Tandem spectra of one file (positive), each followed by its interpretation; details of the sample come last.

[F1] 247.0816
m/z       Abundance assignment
127.0396  1.000     C6H7O3+
81.0343   0.699     C5H5O+
85.0292   0.698     C4H5O2+
109.0291  0.679     C6H5O2+
97.0292   0.579     C5H5O2+
69.0343   0.320     C4H5O+
99.0449   0.254     C5H7O2+
85.0656   0.180     C5H9O+
57.0708   0.158     C4H9+
187.0610  0.135     C8H11O5+ loss of C2H4O2
120.0812  0.129
107.0498  0.108     C7H7O+
71.0499   0.104     C4H7O+
145.0501  0.098     C6H9O4+
128.0426  0.098
98.0608   0.096
86.0973   0.091
82.0376   0.083
Best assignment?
Ion C10H15O7+; neutral C10H14O7, RDBE 4; structure open. Elutes at 5.4 min.

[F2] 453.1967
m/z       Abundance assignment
453.1962  1.000     C18H30N4NaO8+ precursor
225.0856  0.362     C8H14N2NaO4+
324.1534  0.284
278.1483  0.212     C12H21N3NaO3+
70.0660   0.102     C4H8N+
72.0816   0.092     C4H10N+
86.0970   0.083     C5H12N+
110.0717  0.079     C5H8N3+
84.0813   0.073     C5H10N+
230.1185  0.068     C14H16NO2+
156.0774  0.043     C6H10N3O2+
107.0496  0.037     C7H7O+
137.0603  0.037     C8H9O2+
274.1086  0.033     C15H16NO4+
136.0760  0.032     C8H10NO+
279.1523  0.030
179.0798  0.025     C7H12N2NaO2+
127.0390  0.022     C6H7O3+
Identity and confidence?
Likely formula C18H30N4O8 ([M+Na]+, ion C18H30N4NaO8+). (p = 0.92). Elutes at 5.3 min.

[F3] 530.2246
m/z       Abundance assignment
167.0708  1.000     C9H11O3+
137.0602  0.876     C8H9O2+
303.1235  0.279     C17H19O5+
333.1348  0.192     C18H21O6+
315.1243  0.100
168.0742  0.086
138.0636  0.082
271.0966  0.070
304.1275  0.056
85.0292   0.054     C4H5O2+
86.0972   0.053
243.1022  0.047     C15H15O3+
70.0659   0.041
211.0766  0.036
183.0808  0.032
163.0759  0.031
151.0760  0.030
334.1378  0.028
What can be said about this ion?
Likely formula C24H32O12 ([M+NH4]+, ion C24H36NO12+). (p = 0.99). Elutes at 5.3 min.

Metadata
Species: Cyrtopodium glutiniferum
Acquired on: Q Exactive Plus
Preparation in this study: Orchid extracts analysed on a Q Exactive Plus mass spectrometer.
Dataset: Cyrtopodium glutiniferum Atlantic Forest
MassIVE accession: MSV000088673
